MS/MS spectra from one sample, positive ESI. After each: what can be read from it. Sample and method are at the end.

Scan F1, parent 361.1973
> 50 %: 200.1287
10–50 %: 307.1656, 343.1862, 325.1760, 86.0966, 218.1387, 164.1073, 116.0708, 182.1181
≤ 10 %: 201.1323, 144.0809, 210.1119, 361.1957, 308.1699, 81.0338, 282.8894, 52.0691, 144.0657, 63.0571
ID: C16H29N2O7+; most likely C16H28N2O7 as [M+H]+. No structure assigned. Likely class: Carboxylic acids and derivatives. tR 1.4 min.
Assigned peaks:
  81.0338 C5H5O+
  86.0966 C5H12N+
  116.0708 C5H10NO2+
  144.0657 C6H10NO3+
  144.0809 C10H10N+
  164.1073 C10H14NO+
  182.1181 C10H16NO2+
  200.1287 C10H18NO3+
  210.1119 C11H16NO3+
  218.1387 C10H20NO4+
  307.1656 C16H23N2O4+ loss of 3 H2O
  325.1760 C16H25N2O5+ loss of 2 H2O
  343.1862 C16H27N2O6+ loss of H2O
  361.1957 precursor

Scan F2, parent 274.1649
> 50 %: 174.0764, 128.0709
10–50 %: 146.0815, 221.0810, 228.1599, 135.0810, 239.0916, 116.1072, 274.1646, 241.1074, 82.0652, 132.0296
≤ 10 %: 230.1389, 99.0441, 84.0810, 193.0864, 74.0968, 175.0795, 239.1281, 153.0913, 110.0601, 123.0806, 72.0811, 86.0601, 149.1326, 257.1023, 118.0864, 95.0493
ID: Ion formula C13H24NO5+; adduct and structure open. Likely class: Carboxylic acids and derivatives. tR 1.4 min.
Assigned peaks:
  72.0811 C4H10N+
  74.0968 C4H12N+
  82.0652 C5H8N+
  84.0810 C5H10N+
  86.0601 C4H8NO+
  95.0493 C6H7O+
  99.0441 C5H7O2+
  110.0601 C6H8NO+
  116.1072 C6H14NO+
  118.0864 C5H12NO2+
  123.0806 C8H11O+
  128.0709 C6H10NO2+
  132.0296 C4H6NO4+
  135.0810 C9H11O+
  146.0815 C6H12NO3+
  149.1326 C11H17+
  153.0913 C9H13O2+
  174.0764 C7H12NO4+
  193.0864 C11H13O3+ loss of C2H11NO2
  228.1599 C12H22NO3+ loss of CH2O2
  230.1389 C11H20NO4+ loss of C2H4O
  239.1281 C13H19O4+ loss of H2O + NH3
  274.1646 precursor

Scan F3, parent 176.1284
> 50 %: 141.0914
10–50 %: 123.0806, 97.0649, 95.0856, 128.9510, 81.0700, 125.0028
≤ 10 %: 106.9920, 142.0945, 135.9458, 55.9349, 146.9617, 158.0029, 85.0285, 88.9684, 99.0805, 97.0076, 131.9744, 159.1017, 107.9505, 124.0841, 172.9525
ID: C8H18NO3+; most likely C8H14O3 as [M+NH4]+. No structure assigned. tR 1.5 min.
Assigned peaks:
  81.0700 C6H9+ loss of C2H9NO3
  95.0856 C7H11+ loss of CH7NO3
  97.0649 C6H9O+ loss of C2H9NO2
  123.0806 C8H11O+ loss of 2 H2O + NH3
  141.0914 C8H13O2+ loss of H2O + NH3
Ranked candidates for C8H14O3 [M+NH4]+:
  5-ethyl-5-[(1R)-1-hydroxyethyl]oxolan-2-one, CCC1(C(C)O)CCC(=O)O1 0.05
  4-ethyl-5-oxohexanoic acid, CCC(CCC(=O)O)C(C)=O 0.05
  6-(1-hydroxyethyl)-5-methyloxan-2-one, CC(O)C1OC(=O)CCC1C 0.04
  other 0.86

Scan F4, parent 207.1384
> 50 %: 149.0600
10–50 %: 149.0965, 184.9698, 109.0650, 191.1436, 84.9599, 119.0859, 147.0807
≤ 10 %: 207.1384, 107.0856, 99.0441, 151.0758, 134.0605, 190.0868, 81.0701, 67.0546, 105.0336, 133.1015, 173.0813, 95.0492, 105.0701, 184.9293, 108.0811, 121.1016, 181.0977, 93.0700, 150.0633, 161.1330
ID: C13H19O2+; most likely C13H18O2 as [M+H]+. No structure assigned. tR 1.5 min.
Assigned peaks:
  67.0546 C5H7+
  81.0701 C6H9+
  93.0700 C7H9+
  95.0492 C6H7O+
  99.0441 C5H7O2+
  105.0336 C7H5O+
  105.0701 C8H9+
  107.0856 C8H11+
  109.0650 C7H9O+ loss of C6H10O
  119.0859 C9H11+ loss of C4H8O2
  121.1016 C9H13+ loss of C4H6O2
  133.1015 C10H13+ loss of C3H6O2
  147.0807 C10H11O+ loss of C3H8O
  149.0600 C9H9O2+ loss of C4H10
  149.0965 C10H13O+ loss of C3H6O
  151.0758 C9H11O2+ loss of C4H8
  161.1330 C12H17+ loss of CH2O2
  207.1384 precursor

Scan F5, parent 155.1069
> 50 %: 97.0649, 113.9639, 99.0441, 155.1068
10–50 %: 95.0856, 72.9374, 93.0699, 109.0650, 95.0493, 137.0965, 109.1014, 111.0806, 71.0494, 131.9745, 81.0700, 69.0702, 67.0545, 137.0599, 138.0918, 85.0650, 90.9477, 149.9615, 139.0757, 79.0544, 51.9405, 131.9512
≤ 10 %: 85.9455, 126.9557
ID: C9H15O2+; most likely C9H14O2 as [M+H]+. No structure assigned. tR 1.7 min.
Assigned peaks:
  67.0545 C5H7+ loss of C4H8O2
  69.0702 C5H9+ loss of C4H6O2
  71.0494 C4H7O+ loss of C5H8O
  79.0544 C6H7+ loss of C3H8O2
  81.0700 C6H9+ loss of C3H6O2
  85.0650 C5H9O+ loss of C4H6O
  93.0699 C7H9+ loss of C2H6O2
  95.0493 C6H7O+ loss of C3H8O
  95.0856 C7H11+ loss of C2H4O2
  97.0649 C6H9O+ loss of C3H6O
  99.0441 C5H7O2+ loss of C4H8
  109.0650 C7H9O+ loss of C2H6O
  109.1014 C8H13+ loss of CH2O2
  111.0806 C7H11O+ loss of C2H4O
  137.0965 C9H13O+ loss of H2O
  139.0757 C8H11O2+ loss of CH4
  155.1068 precursor

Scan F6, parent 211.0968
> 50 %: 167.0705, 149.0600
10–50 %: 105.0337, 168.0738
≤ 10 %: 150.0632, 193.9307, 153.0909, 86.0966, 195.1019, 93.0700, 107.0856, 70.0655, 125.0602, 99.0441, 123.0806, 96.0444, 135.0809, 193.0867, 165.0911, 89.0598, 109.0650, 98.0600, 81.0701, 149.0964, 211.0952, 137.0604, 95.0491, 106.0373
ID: C11H15O4+; most likely C11H14O4 as [M+H]+. No structure assigned. tR 1.7 min.
Assigned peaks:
  81.0701 C6H9+
  89.0598 C4H9O2+
  93.0700 C7H9+
  95.0491 C6H7O+
  99.0441 C5H7O2+
  105.0337 C7H5O+
  107.0856 C8H11+
  109.0650 C7H9O+
  123.0806 C8H11O+ loss of C3H4O3
  125.0602 C7H9O2+ loss of C4H6O2
  135.0809 C9H11O+ loss of C2H4O3
  137.0604 C8H9O2+ loss of C3H6O2
  149.0600 C9H9O2+ loss of C2H6O2
  149.0964 C10H13O+ loss of CH2O3
  153.0909 C9H13O2+ loss of C2H2O2
  165.0911 C10H13O2+ loss of CH2O2
  167.0705 C9H11O3+ loss of C2H4O
  193.0867 C11H13O3+ loss of H2O
  211.0952 precursor
Ranked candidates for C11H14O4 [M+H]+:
  2-(2-Hydroxyethoxy)ethyl benzoate, O=C(OCCOCCO)c1ccccc1 0.15
  other 0.85

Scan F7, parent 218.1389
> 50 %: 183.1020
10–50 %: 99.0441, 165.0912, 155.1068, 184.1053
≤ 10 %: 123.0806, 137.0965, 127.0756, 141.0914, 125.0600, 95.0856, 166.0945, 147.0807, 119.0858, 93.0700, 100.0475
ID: C10H20NO4+; most likely C10H16O4 as [M+NH4]+. No structure assigned. tR 1.7 min.
Assigned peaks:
  99.0441 C5H7O2+
  123.0806 C8H11O+ loss of C2H9NO3
  125.0600 C7H9O2+ loss of C3H11NO2
  127.0756 C7H11O2+ loss of C3H9NO2
  137.0965 C9H13O+ loss of CH7NO3
  141.0914 C8H13O2+ loss of C2H7NO2
  155.1068 C9H15O2+ loss of CH5NO2
  165.0912 C10H13O2+ loss of 2 H2O + NH3
  183.1020 C10H15O3+ loss of H2O + NH3
Ranked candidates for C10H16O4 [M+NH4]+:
  6,9-dioxo-decanoic acid, CC(=O)CCC(=O)CCCCC(=O)O 0.18
  other 0.82

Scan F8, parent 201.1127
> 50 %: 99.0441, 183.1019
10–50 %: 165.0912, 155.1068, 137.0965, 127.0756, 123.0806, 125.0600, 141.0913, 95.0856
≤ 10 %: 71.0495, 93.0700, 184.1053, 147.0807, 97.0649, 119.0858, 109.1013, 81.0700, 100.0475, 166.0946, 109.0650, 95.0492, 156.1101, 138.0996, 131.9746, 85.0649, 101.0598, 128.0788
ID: Ion formula C10H17O4+; adduct and structure open. tR 1.7 min.
Assigned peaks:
  71.0495 C4H7O+
  81.0700 C6H9+
  93.0700 C7H9+
  95.0856 C7H11+
  97.0649 C6H9O+
  99.0441 C5H7O2+
  109.1013 C8H13+ loss of C2H4O4
  119.0858 C9H11+ loss of CH6O4
  123.0806 C8H11O+ loss of C2H6O3
  125.0600 C7H9O2+ loss of C3H8O2
  127.0756 C7H11O2+ loss of C3H6O2
  137.0965 C9H13O+ loss of CH2O2 + H2O
  141.0913 C8H13O2+ loss of C2H4O2
  147.0807 C10H11O+ loss of 3 H2O
  155.1068 C9H15O2+ loss of CH2O2
  165.0912 C10H13O2+ loss of 2 H2O
  183.1019 C10H15O3+ loss of H2O

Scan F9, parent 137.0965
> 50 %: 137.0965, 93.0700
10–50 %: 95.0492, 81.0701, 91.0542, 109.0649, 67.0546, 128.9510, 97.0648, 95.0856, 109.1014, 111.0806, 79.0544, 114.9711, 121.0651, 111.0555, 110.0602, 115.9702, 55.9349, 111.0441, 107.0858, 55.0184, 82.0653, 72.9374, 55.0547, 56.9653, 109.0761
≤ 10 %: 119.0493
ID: Ion formula C9H13O+; adduct and structure open. Possibly formed in the source. tR 1.7 min.
Assigned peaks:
  55.0184 C3H3O+ loss of C6H10
  55.0547 C4H7+ loss of C5H6O
  67.0546 C5H7+ loss of C4H6O
  79.0544 C6H7+ loss of C3H6O
  81.0701 C6H9+ loss of C3H4O
  91.0542 C7H7+ loss of C2H6O
  93.0700 C7H9+ loss of C2H4O
  95.0492 C6H7O+ loss of C3H6
  95.0856 C7H11+ loss of C2H2O
  97.0648 C6H9O+ loss of C3H4
  107.0858 C8H11+ loss of CH2O
  109.0649 C7H9O+ loss of C2H4
  109.1014 C8H13+ loss of CO
  111.0806 C7H11O+ loss of C2H2
  121.0651 C8H9O+ loss of CH4
  137.0965 precursor

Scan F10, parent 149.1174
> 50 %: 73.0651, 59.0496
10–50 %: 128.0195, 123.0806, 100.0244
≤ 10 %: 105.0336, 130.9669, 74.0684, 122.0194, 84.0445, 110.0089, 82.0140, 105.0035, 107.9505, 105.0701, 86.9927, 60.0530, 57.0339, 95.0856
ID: C7H17O3+; most likely C7H16O3 as [M+H]+. No structure assigned. tR 1.7 min.
Assigned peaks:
  59.0496 C3H7O+ loss of C4H10O2
  73.0651 C4H9O+ loss of C3H8O2

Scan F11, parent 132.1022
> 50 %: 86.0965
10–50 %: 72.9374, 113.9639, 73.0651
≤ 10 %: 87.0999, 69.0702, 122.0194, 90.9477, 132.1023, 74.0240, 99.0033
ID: C6H14NO2+; most likely C6H13NO2 as [M+H]+. No structure assigned. tR 1.8 min.
Assigned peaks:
  69.0702 C5H9+ loss of CH5NO2
  73.0651 C4H9O+ loss of C2H5NO
  86.0965 C5H12N+ loss of CH2O2
  132.1023 precursor
Ranked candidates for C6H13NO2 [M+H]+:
  Leucine, CC(C)CC(N)C(=O)O 0.23
  Isoleucine, CCC(C)C(N)C(=O)O 0.12
  Norleucine, CCCCC(N)C(=O)O 0.05
  other 0.60

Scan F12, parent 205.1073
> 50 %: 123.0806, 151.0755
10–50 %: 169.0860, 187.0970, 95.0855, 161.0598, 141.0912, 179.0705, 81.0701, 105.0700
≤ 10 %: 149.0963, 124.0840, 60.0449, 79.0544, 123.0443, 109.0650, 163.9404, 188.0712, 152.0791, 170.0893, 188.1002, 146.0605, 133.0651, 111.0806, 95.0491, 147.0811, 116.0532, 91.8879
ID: C9H17O5+; most likely C9H16O5 as [M+H]+. No structure assigned. tR 1.8 min.
Assigned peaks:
  79.0544 C6H7+
  81.0701 C6H9+
  95.0855 C7H11+
  105.0700 C8H9+
  109.0650 C7H9O+ loss of C2H8O4
  123.0443 C7H7O2+ loss of C2H10O3
  123.0806 C8H11O+ loss of CH6O4
  141.0912 C8H13O2+ loss of CH2O2 + H2O
  151.0755 C9H11O2+ loss of 3 H2O
  169.0860 C9H13O3+ loss of 2 H2O
  187.0970 C9H15O4+ loss of H2O

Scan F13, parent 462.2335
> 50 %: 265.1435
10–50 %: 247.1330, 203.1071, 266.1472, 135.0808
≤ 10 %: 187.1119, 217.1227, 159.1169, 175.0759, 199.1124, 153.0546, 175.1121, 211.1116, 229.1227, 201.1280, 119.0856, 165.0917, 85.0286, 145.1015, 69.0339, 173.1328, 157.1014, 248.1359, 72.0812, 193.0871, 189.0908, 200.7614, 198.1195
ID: C21H36NO10+; most likely C21H32O10 as [M+NH4]+. No structure assigned. tR 1.8 min.
Assigned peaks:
  69.0339 C4H5O+
  85.0286 C4H5O2+
  119.0856 C9H11+
  135.0808 C9H11O+
  145.1015 C11H13+
  153.0546 C8H9O3+
  157.1014 C12H13+
  159.1169 C12H15+
  165.0917 C10H13O2+
  173.1328 C13H17+
  175.0759 C11H11O2+
  175.1121 C12H15O+
  187.1119 C13H15O+
  189.0908 C12H13O2+
  193.0871 C11H13O3+
  199.1124 C14H15O+
  201.1280 C14H17O+
  203.1071 C13H15O2+
  211.1116 C15H15O+
  217.1227 C14H17O2+
  229.1227 C15H17O2+
  247.1330 C15H19O3+
  265.1435 C15H21O4+
Ranked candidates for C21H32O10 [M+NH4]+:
  dihydrophaseic acid 4-O-glucoside, CC(C=CC1(O)C2(C)COC1(C)CC(OC1OC(CO)C(O)C(O)C1O)C2)=CC(=O)O 0.27
  CC1C2(OC3OC(CO)C(O)C(O)C3O)CC34CC(=O)OC3(CC(O)C4C)C1(C)CO2 0.05
  other 0.68

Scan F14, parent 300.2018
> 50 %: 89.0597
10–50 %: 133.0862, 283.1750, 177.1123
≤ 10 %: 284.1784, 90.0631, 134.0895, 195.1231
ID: Best structure, with high confidence: Hexaethylene glycol, OCCOCCOCCOCCOCCOCCO (C12H26O7, [M+NH4]+). tR 1.9 min.
Assigned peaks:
  89.0597 C4H9O2+
  133.0862 C6H13O3+
  283.1750 C12H27O7+ loss of NH3
Ranked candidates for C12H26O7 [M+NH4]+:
  Hexaethylene glycol, OCCOCCOCCOCCOCCOCCO 0.94
  other 0.06

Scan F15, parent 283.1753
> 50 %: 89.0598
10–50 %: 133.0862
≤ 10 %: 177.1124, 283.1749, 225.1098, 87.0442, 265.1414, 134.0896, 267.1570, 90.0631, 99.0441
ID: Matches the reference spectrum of Hexaethylene glycol. Formula C12H26O7, ion [M+H]+, structure OCCOCCOCCOCCOCCOCCO. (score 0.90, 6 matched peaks) May be an in-source fragment of F14. tR 1.9 min.
Assigned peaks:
  87.0442 C4H7O2+
  89.0598 C4H9O2+
  133.0862 C6H13O3+
  177.1124 C8H17O4+
  283.1749 precursor

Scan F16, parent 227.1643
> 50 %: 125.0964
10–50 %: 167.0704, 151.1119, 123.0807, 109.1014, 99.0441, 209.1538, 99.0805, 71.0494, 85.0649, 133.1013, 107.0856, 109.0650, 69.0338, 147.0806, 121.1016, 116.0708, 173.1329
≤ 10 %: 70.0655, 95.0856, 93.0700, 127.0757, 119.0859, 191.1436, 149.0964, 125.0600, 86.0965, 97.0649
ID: C13H23O3+; most likely C13H22O3 as [M+H]+. No structure assigned. tR 1.9 min.
Assigned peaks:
  69.0338 C4H5O+
  71.0494 C4H7O+
  85.0649 C5H9O+
  93.0700 C7H9+
  95.0856 C7H11+
  97.0649 C6H9O+
  99.0441 C5H7O2+
  99.0805 C6H11O+
  107.0856 C8H11+
  109.0650 C7H9O+
  109.1014 C8H13+
  119.0859 C9H11+
  121.1016 C9H13+
  123.0807 C8H11O+
  125.0600 C7H9O2+
  125.0964 C8H13O+
  127.0757 C7H11O2+
  133.1013 C10H13+ loss of C3H10O3
  147.0806 C10H11O+ loss of C3H12O2
  149.0964 C10H13O+ loss of C3H10O2
  151.1119 C10H15O+ loss of C3H8O2
  173.1329 C13H17+ loss of 3 H2O
  191.1436 C13H19O+ loss of 2 H2O
  209.1538 C13H21O2+ loss of H2O

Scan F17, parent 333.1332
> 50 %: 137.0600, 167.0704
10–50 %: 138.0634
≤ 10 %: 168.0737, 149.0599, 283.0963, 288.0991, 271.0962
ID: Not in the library, but it fragments like Epiafzelechin Trimethyl Ether (COc1ccc(C2Oc3cc(OC)cc(OC)c3CC2O)cc1) offset by +15.9949 = +O. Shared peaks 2, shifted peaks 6. That gives C18H20O6 ([M+H]+). Treat the relationship as a lead only. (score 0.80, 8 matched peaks). tR 1.9 min.
Assigned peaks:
  137.0600 C8H9O2+
  167.0704 C9H11O3+

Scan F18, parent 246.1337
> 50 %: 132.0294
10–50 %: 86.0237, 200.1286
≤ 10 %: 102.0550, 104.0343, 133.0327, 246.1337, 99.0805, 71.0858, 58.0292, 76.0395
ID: C11H20NO5+; most likely C11H19NO5 as [M+H]+. No structure assigned. tR 1.9 min.
Assigned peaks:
  71.0858 C5H11+
  86.0237 C3H4NO2+
  99.0805 C6H11O+
  102.0550 C4H8NO2+
  104.0343 C3H6NO3+
  132.0294 C4H6NO4+
  200.1286 C10H18NO3+ loss of CH2O2
  246.1337 precursor
Ranked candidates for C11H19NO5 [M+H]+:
  CCCCCC(=O)CC(NCC(=O)O)C(=O)O (in silico) 0.20
  other 0.80

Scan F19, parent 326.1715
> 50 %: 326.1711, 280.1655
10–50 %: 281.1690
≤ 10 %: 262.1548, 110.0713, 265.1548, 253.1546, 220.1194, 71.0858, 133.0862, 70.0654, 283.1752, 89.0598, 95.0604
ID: C15H24N3O5+; most likely C15H23N3O5 as [M+H]+. No structure assigned. Likely class: Carboxylic acids and derivatives. tR 1.9 min.
Assigned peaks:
  110.0713 C5H8N3+
  253.1546 C13H21N2O3+ loss of C2H3NO2
  262.1548 C14H20N3O2+ loss of CH2O2 + H2O
  265.1548 C14H21N2O3+ loss of CH3NO2
  280.1655 C14H22N3O3+ loss of CH2O2
  326.1711 precursor
Ranked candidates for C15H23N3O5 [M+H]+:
  O=C(O)CCCCCCCC(=O)NC(Cc1cnc[nH]1)C(=O)O (in silico) 0.20
  other 0.80

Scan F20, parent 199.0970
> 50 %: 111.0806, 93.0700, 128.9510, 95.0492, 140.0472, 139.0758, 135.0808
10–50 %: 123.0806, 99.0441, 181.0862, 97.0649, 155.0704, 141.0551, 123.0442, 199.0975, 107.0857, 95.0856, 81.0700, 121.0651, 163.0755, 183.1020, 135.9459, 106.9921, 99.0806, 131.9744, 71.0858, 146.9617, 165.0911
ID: Ion formula C10H15O4+; adduct and structure open. tR 2.0 min.
Assigned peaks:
  71.0858 C5H11+
  81.0700 C6H9+
  93.0700 C7H9+
  95.0492 C6H7O+
  95.0856 C7H11+
  97.0649 C6H9O+
  99.0441 C5H7O2+
  99.0806 C6H11O+
  107.0857 C8H11+ loss of C2H4O4
  111.0806 C7H11O+ loss of C3H4O3
  121.0651 C8H9O+ loss of C2H6O3
  123.0442 C7H7O2+ loss of C3H8O2
  123.0806 C8H11O+ loss of C2H4O3
  135.0808 C9H11O+ loss of CH2O2 + H2O
  139.0758 C8H11O2+ loss of C2H4O2
  140.0472 C7H8O3+•
  141.0551 C7H9O3+ loss of C3H6O
  155.0704 C8H11O3+ loss of C2H4O
  163.0755 C10H11O2+ loss of 2 H2O
  181.0862 C10H13O3+ loss of H2O
  199.0975 precursor
Ranked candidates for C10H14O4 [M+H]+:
  1-(2-methyl-5-oxooxolan-2-yl)pentane-1,4-dione, CC(=O)CCC(=O)C1(C)CCC(=O)O1 0.14
  other 0.86

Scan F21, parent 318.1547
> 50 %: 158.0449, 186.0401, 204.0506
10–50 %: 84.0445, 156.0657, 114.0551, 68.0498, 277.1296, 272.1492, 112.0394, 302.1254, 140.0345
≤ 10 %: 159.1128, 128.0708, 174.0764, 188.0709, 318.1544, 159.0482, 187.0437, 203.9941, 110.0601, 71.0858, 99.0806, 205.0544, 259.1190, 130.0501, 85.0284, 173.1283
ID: C14H24NO7+; most likely C14H23NO7 as [M+H]+. No structure assigned. tR 2.0 min.
Assigned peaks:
  68.0498 C4H6N+
  71.0858 C5H11+
  84.0445 C4H6NO+
  99.0806 C6H11O+
  110.0601 C6H8NO+
  112.0394 C5H6NO2+
  114.0551 C5H8NO2+
  128.0708 C6H10NO2+
  140.0345 C6H6NO3+
  156.0657 C7H10NO3+
  158.0449 C6H8NO4+
  174.0764 C7H12NO4+
  186.0401 C7H8NO5+
  188.0709 C11H10NO2+
  204.0506 C7H10NO6+
  272.1492 C13H22NO5+ loss of CH2O2
  318.1544 precursor

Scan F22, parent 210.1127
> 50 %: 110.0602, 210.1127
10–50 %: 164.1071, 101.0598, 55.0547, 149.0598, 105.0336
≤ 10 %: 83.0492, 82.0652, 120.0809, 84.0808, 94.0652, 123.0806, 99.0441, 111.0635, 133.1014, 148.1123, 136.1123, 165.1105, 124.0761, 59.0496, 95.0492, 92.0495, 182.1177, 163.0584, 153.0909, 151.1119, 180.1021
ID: Ion formula C11H16NO3+; adduct and structure open. tR 2.0 min.
Assigned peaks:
  55.0547 C4H7+
  59.0496 C3H7O+
  82.0652 C5H8N+
  83.0492 C5H7O+
  84.0808 C5H10N+
  92.0495 C6H6N+
  94.0652 C6H8N+
  95.0492 C6H7O+
  99.0441 C5H7O2+
  101.0598 C5H9O2+
  105.0336 C7H5O+
  110.0602 C6H8NO+
  120.0809 C8H10N+ loss of C3H6O3
  123.0806 C8H11O+ loss of C3H5NO2
  124.0761 C7H10NO+ loss of C4H6O2
  133.1014 C10H13+ loss of CH3NO3
  136.1123 C9H14N+ loss of C2H2O3
  148.1123 C10H14N+ loss of CH2O3
  149.0598 C9H9O2+ loss of C2H7NO
  153.0909 C9H13O2+ loss of C2H3NO
  164.1071 C10H14NO+ loss of CH2O2
  182.1177 C10H16NO2+ loss of CO
  210.1127 precursor
